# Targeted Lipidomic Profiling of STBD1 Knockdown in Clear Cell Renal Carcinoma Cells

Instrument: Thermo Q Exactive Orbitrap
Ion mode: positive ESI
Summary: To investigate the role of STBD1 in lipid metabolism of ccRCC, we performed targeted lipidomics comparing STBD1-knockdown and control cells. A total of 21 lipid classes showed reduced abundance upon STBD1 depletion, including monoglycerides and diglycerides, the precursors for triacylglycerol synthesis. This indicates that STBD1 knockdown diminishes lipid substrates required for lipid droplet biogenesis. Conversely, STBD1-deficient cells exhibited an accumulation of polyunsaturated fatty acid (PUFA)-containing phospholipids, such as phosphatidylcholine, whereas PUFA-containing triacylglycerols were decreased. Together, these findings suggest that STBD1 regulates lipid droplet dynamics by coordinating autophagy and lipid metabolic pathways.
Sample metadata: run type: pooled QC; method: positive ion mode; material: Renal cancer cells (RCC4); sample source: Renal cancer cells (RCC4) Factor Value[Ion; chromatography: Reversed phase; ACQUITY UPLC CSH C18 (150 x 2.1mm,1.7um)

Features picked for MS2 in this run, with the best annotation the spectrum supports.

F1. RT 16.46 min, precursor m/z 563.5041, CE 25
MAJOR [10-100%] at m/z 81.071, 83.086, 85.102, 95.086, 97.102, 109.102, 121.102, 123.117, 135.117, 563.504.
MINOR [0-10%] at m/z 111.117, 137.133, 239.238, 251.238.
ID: Composition C36H67O4+; not identified further. Estimated probability 0.99.
Peak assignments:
  81.071: C6H9+
  83.086: C6H11+
  85.102: C6H13+
  95.086: C7H11+
  97.102: C7H13+
  109.102: C8H13+
  111.117: C8H15+
  121.102: C9H13+
  123.117: C9H15+
  135.117: C10H15+
  137.133: C10H17+
  239.238: C16H31O+
  251.238: C17H31O+
  563.504: C36H67O4+ precursor

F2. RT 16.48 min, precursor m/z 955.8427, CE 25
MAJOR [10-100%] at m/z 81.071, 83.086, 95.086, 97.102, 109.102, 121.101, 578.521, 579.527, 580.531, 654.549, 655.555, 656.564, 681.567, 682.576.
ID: Composition C60H111N2O6+; not identified further. Another ion of the same compound would help confirm this. Estimated probability 0.96.
Peak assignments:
  81.071: C6H9+
  83.086: C6H11+
  95.086: C7H11+
  97.102: C7H13+
  109.102: C8H13+
  121.101: C9H13+
  578.521: C39H66N2O+•
  579.527: C39H67N2O+
  654.549: C42H72NO4+
  655.555: C42H73NO4+•
  656.564: C42H74NO4+

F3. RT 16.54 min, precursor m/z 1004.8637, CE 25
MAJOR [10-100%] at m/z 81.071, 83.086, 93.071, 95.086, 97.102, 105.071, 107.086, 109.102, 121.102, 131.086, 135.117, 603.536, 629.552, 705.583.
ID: triacylglycerol; TG 62:8; C65H110O6; [M+NH4]+.
Peak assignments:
  81.071: C6H9+
  83.086: C6H11+
  93.071: C7H9+
  95.086: C7H11+
  97.102: C7H13+
  105.071: C8H9+
  107.086: C8H11+
  109.102: C8H13+
  121.102: C9H13+
  131.086: C10H11+
  135.117: C10H15+
  603.536: C39H71O4+
  629.552: C41H73O4+

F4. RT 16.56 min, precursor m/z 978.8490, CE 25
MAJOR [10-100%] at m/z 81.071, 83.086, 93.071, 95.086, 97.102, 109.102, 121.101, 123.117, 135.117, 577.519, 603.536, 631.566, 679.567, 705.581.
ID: Composition C63H112NO6+; not identified further. Estimated probability 0.99.
Peak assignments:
  81.071: C6H9+
  83.086: C6H11+
  93.071: C7H9+
  95.086: C7H11+
  97.102: C7H13+
  109.102: C8H13+
  121.101: C9H13+
  123.117: C9H15+
  135.117: C10H15+
  603.536: C39H71O4+

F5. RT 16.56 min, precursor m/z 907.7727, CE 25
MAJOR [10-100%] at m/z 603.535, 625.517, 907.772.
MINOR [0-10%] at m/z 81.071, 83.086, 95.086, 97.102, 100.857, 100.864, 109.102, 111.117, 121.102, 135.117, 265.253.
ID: [M+Na]+ of C57H104O6. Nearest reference: TG 54:3; the fit is partial. Sum composition; the individual chains are not resolved.
Peak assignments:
  81.071: C6H9+
  83.086: C6H11+
  95.086: C7H11+
  97.102: C7H13+
  109.102: C8H13+
  111.117: C8H15+
  121.102: C9H13+
  135.117: C10H15+
  603.535: C37H72NaO4+
  907.772: C57H104NaO6+ precursor

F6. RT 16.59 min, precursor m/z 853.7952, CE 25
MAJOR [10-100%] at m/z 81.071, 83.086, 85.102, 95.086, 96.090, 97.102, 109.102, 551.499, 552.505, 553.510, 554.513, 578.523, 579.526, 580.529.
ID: Composition C52H105N2O6+; not identified further. Another ion of the same compound would help confirm this. Estimated probability 0.94.
Peak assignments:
  81.071: C6H9+
  83.086: C6H11+
  85.102: C6H13+
  95.086: C7H11+
  97.102: C7H13+
  109.102: C8H13+

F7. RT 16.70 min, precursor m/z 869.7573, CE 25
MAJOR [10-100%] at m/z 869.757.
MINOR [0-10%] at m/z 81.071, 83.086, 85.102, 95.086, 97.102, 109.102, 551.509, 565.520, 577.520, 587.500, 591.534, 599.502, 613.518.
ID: C54H102NaO6+; most likely C54H102O6 as [M+Na]+. No structure assigned. Class: Glycerolipids. Estimated probability 0.90.
Peak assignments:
  81.071: C6H9+
  83.086: C6H11+
  85.102: C6H13+
  95.086: C7H11+
  97.102: C7H13+
  109.102: C8H13+
  591.534: C36H72NaO4+
  613.518: C38H70NaO4+
  869.757: C54H102NaO6+ precursor

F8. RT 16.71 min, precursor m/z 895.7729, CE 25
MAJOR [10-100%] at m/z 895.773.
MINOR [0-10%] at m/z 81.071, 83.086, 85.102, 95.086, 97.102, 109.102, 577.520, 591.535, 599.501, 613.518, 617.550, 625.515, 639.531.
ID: C56H104NaO6+; most likely C56H104O6 as [M+Na]+. No structure assigned. Class: Glycerolipids. Estimated probability 0.94.
Peak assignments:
  81.071: C6H9+
  83.086: C6H11+
  85.102: C6H13+
  95.086: C7H11+
  97.102: C7H13+
  109.102: C8H13+
  591.535: C36H72NaO4+
  613.518: C38H70NaO4+
  617.550: C38H74NaO4+
  895.773: C56H104NaO6+ precursor

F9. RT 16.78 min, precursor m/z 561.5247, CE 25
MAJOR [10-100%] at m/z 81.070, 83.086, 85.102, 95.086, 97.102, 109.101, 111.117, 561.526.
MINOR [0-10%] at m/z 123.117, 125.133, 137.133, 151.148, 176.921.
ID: Tentative composition C37H69O3+. Estimated probability 0.50.
Peak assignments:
  81.070: C6H9+
  83.086: C6H11+
  85.102: C6H13+
  95.086: C7H11+
  97.102: C7H13+
  109.101: C8H13+
  111.117: C8H15+
  123.117: C9H15+
  125.133: C9H17+
  137.133: C10H17+
  151.148: C11H19+
  561.526: C37H69O3+ precursor

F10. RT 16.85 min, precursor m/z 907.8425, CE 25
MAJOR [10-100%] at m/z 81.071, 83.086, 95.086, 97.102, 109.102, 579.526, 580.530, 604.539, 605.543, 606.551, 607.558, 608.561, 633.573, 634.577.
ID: Composition C56H111N2O6+; not identified further. Another ion of the same compound would help confirm this. Estimated probability 0.95.
Peak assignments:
  81.071: C6H9+
  83.086: C6H11+
  95.086: C7H11+
  97.102: C7H13+
  109.102: C8H13+
  606.551: C38H72NO4+
  633.573: C40H75NO4+•

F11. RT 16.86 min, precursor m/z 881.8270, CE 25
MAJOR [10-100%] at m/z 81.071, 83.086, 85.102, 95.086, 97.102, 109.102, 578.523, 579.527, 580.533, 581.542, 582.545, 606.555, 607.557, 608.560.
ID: Composition C54H109N2O6+; not identified further. Another ion of the same compound would help confirm this. Estimated probability 0.95.
Peak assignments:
  81.071: C6H9+
  83.086: C6H11+
  85.102: C6H13+
  95.086: C7H11+
  97.102: C7H13+
  109.102: C8H13+
  580.533: C36H70NO4+

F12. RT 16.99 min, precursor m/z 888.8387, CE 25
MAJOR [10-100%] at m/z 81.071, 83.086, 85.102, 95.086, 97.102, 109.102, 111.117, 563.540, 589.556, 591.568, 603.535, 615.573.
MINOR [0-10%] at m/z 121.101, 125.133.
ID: C57H110NO5+; most likely C57H106O5 as [M+NH4]+. No structure assigned. Class: Glycerolipids. Estimated probability 0.97.
Peak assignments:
  81.071: C6H9+
  83.086: C6H11+
  85.102: C6H13+
  95.086: C7H11+
  97.102: C7H13+
  109.102: C8H13+
  111.117: C8H15+
  121.101: C9H13+
  125.133: C9H17+
  589.556: C39H73O3+
  615.573: C41H75O3+

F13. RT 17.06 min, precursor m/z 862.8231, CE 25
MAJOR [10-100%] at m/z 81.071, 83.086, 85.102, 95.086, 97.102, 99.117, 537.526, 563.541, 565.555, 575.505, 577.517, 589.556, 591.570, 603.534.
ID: Tentative composition C55H108NO5+.
Peak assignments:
  81.071: C6H9+
  83.086: C6H11+
  85.102: C6H13+
  95.086: C7H11+
  97.102: C7H13+
  99.117: C7H15+
  537.526: C35H69O3+
  563.541: C37H71O3+
  589.556: C39H73O3+

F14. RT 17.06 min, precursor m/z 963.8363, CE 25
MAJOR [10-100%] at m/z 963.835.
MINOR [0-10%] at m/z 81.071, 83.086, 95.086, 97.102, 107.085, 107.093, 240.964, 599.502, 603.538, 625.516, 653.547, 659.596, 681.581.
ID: C61H112NaO6+; most likely C61H112O6 as [M+Na]+. No structure assigned. Estimated probability 0.94.
Peak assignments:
  81.071: C6H9+
  83.086: C6H11+
  95.086: C7H11+
  97.102: C7H13+
  107.085: C8H11+
  603.538: C39H71O4+
  659.596: C41H80NaO4+
  681.581: C43H78NaO4+
  963.835: C61H112NaO6+ precursor

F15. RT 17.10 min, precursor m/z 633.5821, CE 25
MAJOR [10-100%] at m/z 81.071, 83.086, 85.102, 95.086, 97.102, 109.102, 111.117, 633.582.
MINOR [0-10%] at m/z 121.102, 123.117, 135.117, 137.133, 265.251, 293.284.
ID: Composition C41H77O4+; not identified further. Class: Glycerolipids. Estimated probability 0.94.
Peak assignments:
  81.071: C6H9+
  83.086: C6H11+
  85.102: C6H13+
  95.086: C7H11+
  97.102: C7H13+
  109.102: C8H13+
  111.117: C8H15+
  121.102: C9H13+
  123.117: C9H15+
  135.117: C10H15+
  137.133: C10H17+
  293.284: C20H37O+
  633.582: C41H77O4+ precursor

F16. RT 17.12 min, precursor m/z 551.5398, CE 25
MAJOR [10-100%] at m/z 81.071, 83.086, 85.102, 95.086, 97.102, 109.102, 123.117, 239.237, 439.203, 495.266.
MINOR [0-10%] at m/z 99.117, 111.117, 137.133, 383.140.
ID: Composition C36H71O3+; not identified further. Estimated probability 0.97.
Peak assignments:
  81.071: C6H9+
  83.086: C6H11+
  85.102: C6H13+
  95.086: C7H11+
  97.102: C7H13+
  99.117: C7H15+
  109.102: C8H13+
  111.117: C8H15+
  123.117: C9H15+
  137.133: C10H17+

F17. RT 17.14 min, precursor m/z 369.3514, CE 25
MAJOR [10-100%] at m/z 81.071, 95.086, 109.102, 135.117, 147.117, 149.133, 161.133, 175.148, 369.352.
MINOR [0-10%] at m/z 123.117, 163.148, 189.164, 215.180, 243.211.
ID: Composition C27H45+; not identified further. Class: Steroids and steroid derivatives. May be an in-source fragment. Estimated probability 1.00.
Peak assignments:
  81.071: C6H9+
  95.086: C7H11+
  109.102: C8H13+
  123.117: C9H15+
  135.117: C10H15+
  147.117: C11H15+
  149.133: C11H17+
  161.133: C12H17+
  163.148: C12H19+
  175.148: C13H19+ loss of C14H26
  189.164: C14H21+ loss of C13H24
  215.180: C16H23+ loss of C11H22
  243.211: C18H27+ loss of C9H18
  369.352: C27H45+ precursor

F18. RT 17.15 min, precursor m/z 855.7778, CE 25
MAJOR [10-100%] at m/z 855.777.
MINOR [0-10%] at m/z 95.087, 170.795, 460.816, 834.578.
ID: Tentative composition C54H104NaO5+.
Peak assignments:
  95.087: C7H11+
  855.777: C54H104NaO5+ precursor

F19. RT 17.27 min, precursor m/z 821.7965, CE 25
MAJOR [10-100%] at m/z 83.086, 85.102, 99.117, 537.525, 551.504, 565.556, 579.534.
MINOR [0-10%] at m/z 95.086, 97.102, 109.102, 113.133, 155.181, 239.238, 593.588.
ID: Tentative composition C53H105O5+.
Peak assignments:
  83.086: C6H11+
  85.102: C6H13+
  95.086: C7H11+
  97.102: C7H13+
  99.117: C7H15+
  109.102: C8H13+
  113.133: C8H17+
  155.181: C11H23+
  239.238: C16H31O+
  537.525: C35H69O3+
  565.556: C37H73O3+
  593.588: C39H77O3+

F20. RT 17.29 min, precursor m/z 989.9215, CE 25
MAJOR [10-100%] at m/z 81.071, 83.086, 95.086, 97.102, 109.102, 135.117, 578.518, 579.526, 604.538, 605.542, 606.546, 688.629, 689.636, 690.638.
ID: Composition C62H121N2O6+; not identified further. Another ion of the same compound would help confirm this. Estimated probability 0.95.
Peak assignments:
  81.071: C6H9+
  83.086: C6H11+
  95.086: C7H11+
  97.102: C7H13+
  109.102: C8H13+
  135.117: C10H15+
  578.518: C36H68NO4+
  605.542: C38H71NO4+•
  688.629: C44H82NO4+
  689.636: C44H83NO4+•
